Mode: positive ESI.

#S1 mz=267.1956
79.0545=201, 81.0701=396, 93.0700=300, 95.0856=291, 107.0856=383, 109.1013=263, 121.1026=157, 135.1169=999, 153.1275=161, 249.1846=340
The ion is C16H27O3+. Elutes at 4.4 min.
Peak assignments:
79.0545 C6H7+
81.0701 C6H9+
93.0700 C7H9+
95.0856 C7H11+
107.0856 C8H11+
109.1013 C8H13+
153.1275 C10H17O+
249.1846 C16H25O2+ (H2O lost)

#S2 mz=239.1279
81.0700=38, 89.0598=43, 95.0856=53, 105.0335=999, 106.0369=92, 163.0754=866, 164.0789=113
Likely formula C13H18O4 ([M+H]+, ion C13H19O4+). Class: Benzene and substituted derivatives. Elutes at 4.1 min.
Peak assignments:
89.0598 C4H9O2+
95.0856 C7H11+
105.0335 C7H5O+
163.0754 C10H11O2+ (C3H8O2 lost)

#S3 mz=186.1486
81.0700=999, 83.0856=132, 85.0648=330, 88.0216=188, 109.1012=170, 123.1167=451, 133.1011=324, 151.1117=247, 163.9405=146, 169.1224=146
The ion is C10H20NO2+. Elutes at 3.4 min.
Peak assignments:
81.0700 C6H9+
83.0856 C6H11+
85.0648 C5H9O+
109.1012 C8H13+ (C2H7NO2 lost)
133.1011 C10H13+ (2 H2O + NH3 lost)
151.1117 C10H15O+ (H2O + NH3 lost)
169.1224 C10H17O2+ (NH3 lost)

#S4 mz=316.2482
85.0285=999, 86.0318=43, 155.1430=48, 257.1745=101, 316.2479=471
Lipid: CAR 10:0 (C17H33NO4, [M+H]+). Elutes at 4.7 min.
Peak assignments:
85.0285 C4H5O2+
155.1430 C10H19O+
257.1745 C14H25O4+ (C3H9N lost)
316.2479 C17H34NO4+ precursor

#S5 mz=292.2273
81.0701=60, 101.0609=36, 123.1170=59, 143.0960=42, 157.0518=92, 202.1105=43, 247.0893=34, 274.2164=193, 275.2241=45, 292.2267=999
The ion is C18H30NO2+. Elutes at 4.0 min.
Peak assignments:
81.0701 C6H9+
274.2164 C18H28NO+ (H2O lost)
275.2241 C18H29NO+•
292.2267 C18H30NO2+ precursor

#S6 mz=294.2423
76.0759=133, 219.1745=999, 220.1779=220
Likely formula C18H31NO2 ([M+H]+, ion C18H32NO2+). Class: Benzene and substituted derivatives. Elutes at 4.3 min.
Peak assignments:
76.0759 C3H10NO+
219.1745 C15H23O+ (C3H9NO lost)
Ranked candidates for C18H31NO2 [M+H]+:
2,6-ditert-butyl-4-[(3-hydroxypropylamino)methyl]phenol, CC(C)(C)c1cc(CNCCCO)cc(C(C)(C)C)c1O 48%
CN(CCO)Cc1cc(C(C)(C)C)c(O)c(C(C)(C)C)c1 10%
CC(CO)NCc1cc(C(C)(C)C)c(O)c(C(C)(C)C)c1 4%
2,6-ditert-butyl-4-[(2-hydroxypropylamino)methyl]phenol, CC(O)CNCc1cc(C(C)(C)C)c(O)c(C(C)(C)C)c1 3%
none of these 35%

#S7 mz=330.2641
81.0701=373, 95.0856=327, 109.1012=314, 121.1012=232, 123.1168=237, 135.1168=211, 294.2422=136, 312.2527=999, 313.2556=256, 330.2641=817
The ion is C18H36NO4+. Elutes at 4.5 min.
Peak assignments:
81.0701 C6H9+
95.0856 C7H11+
109.1012 C8H13+
294.2422 C18H32NO2+ (2 H2O lost)
312.2527 C18H34NO3+ (H2O lost)
330.2641 C18H36NO4+ precursor

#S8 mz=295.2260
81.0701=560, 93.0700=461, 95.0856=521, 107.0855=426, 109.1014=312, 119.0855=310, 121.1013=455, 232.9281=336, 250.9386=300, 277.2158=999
The ion is C18H31O3+. Elutes at 4.8 min.
Peak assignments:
81.0701 C6H9+
93.0700 C7H9+
95.0856 C7H11+
107.0855 C8H11+
109.1014 C8H13+
119.0855 C9H11+
277.2158 C18H29O2+ (H2O lost)

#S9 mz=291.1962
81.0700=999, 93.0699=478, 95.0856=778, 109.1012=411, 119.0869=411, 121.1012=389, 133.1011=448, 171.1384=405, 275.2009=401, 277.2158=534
The ion is C18H27O3+. Elutes at 4.8 min.
Peak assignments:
81.0700 C6H9+
93.0699 C7H9+
95.0856 C7H11+
109.1012 C8H13+
133.1011 C10H13+
171.1384 C10H19O2+

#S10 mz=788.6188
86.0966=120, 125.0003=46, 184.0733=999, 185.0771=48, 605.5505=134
PC 36:1, C44H86NO8P, [M+H]+; phosphatidylcholine by its class-specific fragments. Elutes at 3.9 min.
Peak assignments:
86.0966 C5H12N+
125.0003 C2H6O4P+
184.0733 C5H15NO4P+
605.5505 C39H73O4+

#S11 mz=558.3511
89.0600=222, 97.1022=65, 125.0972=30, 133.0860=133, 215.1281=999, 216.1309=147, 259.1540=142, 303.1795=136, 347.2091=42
Likely formula C25H48O12 ([M+NH4]+, ion C25H52NO12+). Elutes at 4.0 min.
Peak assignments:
89.0600 C4H9O2+
133.0860 C6H13O3+
215.1281 C11H19O4+
259.1540 C13H23O5+
303.1795 C15H27O6+
Ranked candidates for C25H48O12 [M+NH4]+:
O=C(O)CCCCCCCC(=O)OCCOCCOCCOCCOCCOCCOCCOCCO (in silico) 13%
O=C(CCCCCCCC(=O)OCCOCCOCCOCCO)OCCOCCOCCOCCO (in silico) 9%
none of these 78%

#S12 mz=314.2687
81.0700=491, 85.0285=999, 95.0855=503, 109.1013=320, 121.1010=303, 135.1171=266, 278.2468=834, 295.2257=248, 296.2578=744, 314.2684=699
The ion is C18H36NO3+. Elutes at 4.7 min.
Peak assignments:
81.0700 C6H9+
85.0285 C4H5O2+
95.0855 C7H11+
109.1013 C8H13+
278.2468 C18H32NO+ (2 H2O lost)
296.2578 C18H34NO2+ (H2O lost)
314.2684 C18H36NO3+ precursor

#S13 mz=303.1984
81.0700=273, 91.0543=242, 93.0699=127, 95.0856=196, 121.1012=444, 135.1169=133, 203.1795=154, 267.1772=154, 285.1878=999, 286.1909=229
Best ion formula, uncertain: C16H31O3S+. Elutes at 4.9 min.
Peak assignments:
81.0700 C6H9+
91.0543 C7H7+
93.0699 C7H9+
95.0856 C7H11+
203.1795 C15H23+
267.1772 C16H27OS+ (2 H2O lost)
285.1878 C16H29O2S+ (H2O lost)

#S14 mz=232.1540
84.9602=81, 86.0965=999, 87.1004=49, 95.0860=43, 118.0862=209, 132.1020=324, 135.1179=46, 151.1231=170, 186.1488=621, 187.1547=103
The ion is C11H22NO4+. Class: Carboxylic acids and derivatives. Elutes at 3.7 min.
Peak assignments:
86.0965 C5H12N+
95.0860 C7H11+
118.0862 C5H12NO2+
132.1020 C6H14NO2+
186.1488 C10H20NO2+ (CH2O2 lost)

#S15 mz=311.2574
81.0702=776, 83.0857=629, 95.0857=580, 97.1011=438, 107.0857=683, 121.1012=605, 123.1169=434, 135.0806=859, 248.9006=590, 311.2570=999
The ion is C19H35O3+. Possibly formed in the source. Elutes at 4.0 min.
Peak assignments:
81.0702 C6H9+
83.0857 C6H11+
95.0857 C7H11+
97.1011 C7H13+
107.0857 C8H11+
135.0806 C9H11O+
311.2570 C19H35O3+ precursor

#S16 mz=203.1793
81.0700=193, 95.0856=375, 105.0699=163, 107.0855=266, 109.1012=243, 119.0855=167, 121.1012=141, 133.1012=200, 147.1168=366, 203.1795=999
The ion is C15H23+. Elutes at 4.8 min.
Peak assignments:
81.0700 C6H9+
95.0856 C7H11+
105.0699 C8H9+ (C7H14 lost)
107.0855 C8H11+ (C7H12 lost)
109.1012 C8H13+ (C7H10 lost)
119.0855 C9H11+ (C6H12 lost)
133.1012 C10H13+ (C5H10 lost)
147.1168 C11H15+ (C4H8 lost)
203.1795 C15H23+ precursor

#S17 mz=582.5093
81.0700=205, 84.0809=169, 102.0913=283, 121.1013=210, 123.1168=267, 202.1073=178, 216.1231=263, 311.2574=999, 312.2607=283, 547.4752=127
The ion is C35H68NO5+. Class: Glycerolipids. Elutes at 3.6 min.
Peak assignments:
81.0700 C6H9+
202.1073 C9H16NO4+
216.1231 C10H18NO4+
311.2574 C19H35O3+
547.4752 C35H63O4+ (H2O + NH3 lost)

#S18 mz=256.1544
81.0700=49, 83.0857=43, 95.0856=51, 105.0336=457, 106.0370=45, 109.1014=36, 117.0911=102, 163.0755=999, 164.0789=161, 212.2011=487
Likely formula C13H18O4 ([M+NH4]+, ion C13H22NO4+). Class: Benzene and substituted derivatives. Elutes at 4.3 min.
Peak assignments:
81.0700 C6H9+
83.0857 C6H11+
95.0856 C7H11+
105.0336 C7H5O+
117.0911 C6H13O2+
163.0755 C10H11O2+ (C3H11NO2 lost)

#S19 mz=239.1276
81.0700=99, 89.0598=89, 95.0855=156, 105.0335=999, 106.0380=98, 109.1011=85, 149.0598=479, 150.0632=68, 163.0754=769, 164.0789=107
Likely formula C13H18O4 ([M+H]+, ion C13H19O4+). Class: Benzene and substituted derivatives. Elutes at 4.6 min.
Peak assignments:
81.0700 C6H9+
89.0598 C4H9O2+
95.0855 C7H11+
105.0335 C7H5O+
109.1011 C8H13+
149.0598 C9H9O2+ (C4H10O2 lost)
163.0754 C10H11O2+ (C3H8O2 lost)

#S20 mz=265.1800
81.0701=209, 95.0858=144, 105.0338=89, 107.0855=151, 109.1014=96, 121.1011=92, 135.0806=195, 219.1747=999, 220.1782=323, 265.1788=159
The ion is C16H25O3+. Elutes at 4.3 min.
Peak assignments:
81.0701 C6H9+
95.0858 C7H11+
105.0338 C7H5O+
107.0855 C8H11+
109.1014 C8H13+
135.0806 C9H11O+
219.1747 C15H23O+ (CH2O2 lost)
265.1788 C16H25O3+ precursor

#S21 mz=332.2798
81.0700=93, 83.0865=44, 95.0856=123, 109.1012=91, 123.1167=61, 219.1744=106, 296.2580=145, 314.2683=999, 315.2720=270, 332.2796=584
Likely formula C18H37NO4 ([M+H]+, ion C18H38NO4+). Elutes at 4.7 min.
Peak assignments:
81.0700 C6H9+
83.0865 C6H11+
95.0856 C7H11+
109.1012 C8H13+
219.1744 C15H23O+
296.2580 C18H34NO2+ (2 H2O lost)
314.2683 C18H36NO3+ (H2O lost)
332.2796 C18H38NO4+ precursor

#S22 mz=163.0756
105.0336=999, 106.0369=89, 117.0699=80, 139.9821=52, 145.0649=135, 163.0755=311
The ion is C10H11O2+. Elutes at 4.1 min.
Peak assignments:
105.0336 C7H5O+ (C3H6O lost)
117.0699 C9H9+ (CH2O2 lost)
145.0649 C10H9O+ (H2O lost)
163.0755 C10H11O2+ precursor

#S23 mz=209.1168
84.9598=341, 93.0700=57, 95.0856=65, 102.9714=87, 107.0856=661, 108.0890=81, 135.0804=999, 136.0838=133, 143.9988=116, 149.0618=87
The ion is C12H17O3+. Elutes at 3.9 min.
Peak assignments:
93.0700 C7H9+
95.0856 C7H11+
107.0856 C8H11+
135.0804 C9H11O+ (C3H6O2 lost)

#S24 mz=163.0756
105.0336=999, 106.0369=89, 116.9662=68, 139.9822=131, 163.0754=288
The ion is C10H11O2+. Elutes at 4.5 min.
Peak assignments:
105.0336 C7H5O+ (C3H6O lost)
163.0754 C10H11O2+ precursor
Ranked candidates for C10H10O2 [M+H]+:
Allyl benzoate, C=CCOC(=O)c1ccccc1 30%
Benzoylacetone, CC(=O)CC(=O)c1ccccc1 17%
none of these 53%

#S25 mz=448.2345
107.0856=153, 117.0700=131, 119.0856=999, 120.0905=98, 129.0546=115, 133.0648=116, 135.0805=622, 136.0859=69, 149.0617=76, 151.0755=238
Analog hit: Eplerenone | COC(=O)C1C=C2CC(=O)CCC2(C)C23OC2CC2(C)C(CCC24CCC(=O)O4)C13 | [M+NH4]+ | delta +15.9949 | +O. That gives C24H30O7 ([M+NH4]+). The formula is firmer than the structure. Elutes at 4.4 min.
Peak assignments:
107.0856 C8H11+
119.0856 C9H11+
129.0546 C6H9O3+
133.0648 C9H9O+
135.0805 C9H11O+
151.0755 C9H11O2+

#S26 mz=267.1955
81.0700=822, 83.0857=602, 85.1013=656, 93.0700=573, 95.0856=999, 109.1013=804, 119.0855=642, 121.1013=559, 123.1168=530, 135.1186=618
The ion is C16H27O3+. Elutes at 4.8 min.
Peak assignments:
81.0700 C6H9+
83.0857 C6H11+
85.1013 C6H13+
93.0700 C7H9+
95.0856 C7H11+
109.1013 C8H13+
119.0855 C9H11+

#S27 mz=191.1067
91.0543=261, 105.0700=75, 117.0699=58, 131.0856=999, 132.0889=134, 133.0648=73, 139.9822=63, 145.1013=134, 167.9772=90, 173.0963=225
The ion is C12H15O2+. Elutes at 4.3 min.
Peak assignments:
91.0543 C7H7+
105.0700 C8H9+ (C4H6O2 lost)
117.0699 C9H9+ (C3H6O2 lost)
131.0856 C10H11+ (C2H4O2 lost)
133.0648 C9H9O+ (C3H6O lost)
145.1013 C11H13+ (CH2O2 lost)
173.0963 C12H13O+ (H2O lost)

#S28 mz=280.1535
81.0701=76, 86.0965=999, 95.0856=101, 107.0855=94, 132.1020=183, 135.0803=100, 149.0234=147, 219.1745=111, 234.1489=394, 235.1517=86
The ion is C15H22NO4+. Class: Carboxylic acids and derivatives. Elutes at 4.2 min.
Peak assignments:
81.0701 C6H9+
86.0965 C5H12N+
95.0856 C7H11+
107.0855 C8H11+
132.1020 C6H14NO2+
135.0803 C9H11O+
149.0234 C8H5O3+
234.1489 C14H20NO2+ (CH2O2 lost)

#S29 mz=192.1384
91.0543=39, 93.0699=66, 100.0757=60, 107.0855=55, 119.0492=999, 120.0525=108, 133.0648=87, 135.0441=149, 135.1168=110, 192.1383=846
The ion is C12H18NO+. Elutes at 4.4 min.
Peak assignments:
93.0699 C7H9+ (C5H9NO lost)
100.0757 C5H10NO+ (C7H8 lost)
107.0855 C8H11+ (C4H7NO lost)
119.0492 C8H7O+ (C4H11N lost)
133.0648 C9H9O+ (C3H9N lost)
192.1383 C12H18NO+ precursor

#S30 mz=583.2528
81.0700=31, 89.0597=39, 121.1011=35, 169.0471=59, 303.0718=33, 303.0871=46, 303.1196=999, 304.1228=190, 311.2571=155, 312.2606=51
The ion is C30H40NaO10+. Elutes at 3.8 min.
Peak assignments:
169.0471 C6H10NaO4+
303.0871 C16H15O6+
303.1196 C15H20NaO5+

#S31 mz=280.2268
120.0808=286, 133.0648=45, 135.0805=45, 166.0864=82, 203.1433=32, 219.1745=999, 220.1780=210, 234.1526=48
Likely formula C17H29NO2 ([M+H]+, ion C17H30NO2+). Class: Benzene and substituted derivatives. Elutes at 4.1 min.
Peak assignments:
120.0808 C8H10N+
133.0648 C9H9O+
135.0805 C9H11O+
166.0864 C9H12NO2+
219.1745 C15H23O+ (C2H7NO lost)
Ranked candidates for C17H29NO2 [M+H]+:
2,6-ditert-butyl-4-[(2-hydroxyethylamino)methyl]phenol, CC(C)(C)c1cc(CNCCO)cc(C(C)(C)C)c1O 35%
none of these 65%

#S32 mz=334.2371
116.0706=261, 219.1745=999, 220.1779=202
Likely formula C20H31NO3 ([M+H]+, ion C20H32NO3+). Class: Carboxylic acids and derivatives. Elutes at 4.2 min.
Peak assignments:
116.0706 C5H10NO2+
219.1745 C15H23O+
Ranked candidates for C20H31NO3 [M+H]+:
CC(C)(C)c1cc(CN2CCCC2C(=O)O)cc(C(C)(C)C)c1O (in silico) 22%
none of these 78%

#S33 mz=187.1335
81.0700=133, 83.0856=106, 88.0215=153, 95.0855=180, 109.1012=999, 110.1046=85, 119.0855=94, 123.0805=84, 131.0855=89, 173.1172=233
Likely formula C10H18O3 ([M+H]+, ion C10H19O3+). Elutes at 4.5 min.
Peak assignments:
81.0700 C6H9+
83.0856 C6H11+
95.0855 C7H11+ (C3H8O3 lost)
109.1012 C8H13+ (C2H6O3 lost)
119.0855 C9H11+ (CH8O3 lost)
123.0805 C8H11O+ (C2H8O2 lost)
173.1172 C9H17O3+ (CH2 lost)
Ranked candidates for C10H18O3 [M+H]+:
Methyl 9-oxononanoate, COC(=O)CCCCCCCC=O 29%
none of these 71%

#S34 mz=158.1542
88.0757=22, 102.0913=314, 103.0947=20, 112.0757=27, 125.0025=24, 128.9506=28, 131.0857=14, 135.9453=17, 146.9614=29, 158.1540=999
Likely formula C9H19NO ([M+H]+, ion C9H20NO+). Elutes at 4.5 min.
Peak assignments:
88.0757 C4H10NO+ (C5H10 lost)
102.0913 C5H12NO+ (C4H8 lost)
158.1540 C9H20NO+ precursor

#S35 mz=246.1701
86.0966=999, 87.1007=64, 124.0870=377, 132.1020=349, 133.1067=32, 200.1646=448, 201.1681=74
The ion is C12H24NO4+. Class: Carboxylic acids and derivatives. Elutes at 4.0 min.
Peak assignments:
86.0966 C5H12N+
132.1020 C6H14NO2+
200.1646 C11H22NO2+ (CH2O2 lost)

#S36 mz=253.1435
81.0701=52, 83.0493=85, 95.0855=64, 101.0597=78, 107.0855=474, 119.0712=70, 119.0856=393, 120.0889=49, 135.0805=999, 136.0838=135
Likely formula C14H20O4 ([M+H]+, ion C14H21O4+). Class: Benzene and substituted derivatives. Elutes at 3.9 min.
Peak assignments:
81.0701 C6H9+
83.0493 C5H7O+
95.0855 C7H11+
101.0597 C5H9O2+
107.0855 C8H11+
119.0712 C5H11O3+
119.0856 C9H11+
135.0805 C9H11O+
Ranked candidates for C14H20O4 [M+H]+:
Cc1ccc(C2OCC(CO)(CO)CO2)cc1C 26%
none of these 74%

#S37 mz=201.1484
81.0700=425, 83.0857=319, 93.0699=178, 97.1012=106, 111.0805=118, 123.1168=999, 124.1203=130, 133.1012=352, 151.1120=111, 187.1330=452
Likely formula C11H20O3 ([M+H]+, ion C11H21O3+). Class: Fatty Acyls. Elutes at 4.7 min.
Peak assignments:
81.0700 C6H9+
83.0857 C6H11+
93.0699 C7H9+
97.1012 C7H13+
111.0805 C7H11O+ (C4H10O2 lost)
133.1012 C10H13+ (CH8O3 lost)
151.1120 C10H15O+ (CH6O2 lost)
187.1330 C10H19O3+ (CH2 lost)
Ranked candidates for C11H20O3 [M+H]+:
Methyl 9-oxodecanoate, COC(=O)CCCCCCCC(C)=O 43%
methyl (2S,4S,6R)-2,4,6-trimethyl-7-oxoheptanoate, COC(=O)C(C)CC(C)CC(C)C=O 5%
none of these 52%

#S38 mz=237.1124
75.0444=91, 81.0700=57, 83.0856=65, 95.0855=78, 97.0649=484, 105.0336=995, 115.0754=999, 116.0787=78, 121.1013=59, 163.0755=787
Likely formula C13H16O4 ([M+H]+, ion C13H17O4+). Class: Benzene and substituted derivatives. Elutes at 4.5 min.
Peak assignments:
75.0444 C3H7O2+
81.0700 C6H9+
83.0856 C6H11+
95.0855 C7H11+
97.0649 C6H9O+
105.0336 C7H5O+
115.0754 C6H11O2+
163.0755 C10H11O2+ (C3H6O2 lost)

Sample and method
Organisms in the study include: Homo sapiens, Propionibacterium acnes
Instrument: Q Exactive
Preparation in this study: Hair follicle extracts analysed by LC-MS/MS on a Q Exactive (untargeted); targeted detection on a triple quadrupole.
Run details: material: hair follicle extract
Project: hair follicles propimycin detection
Keywords: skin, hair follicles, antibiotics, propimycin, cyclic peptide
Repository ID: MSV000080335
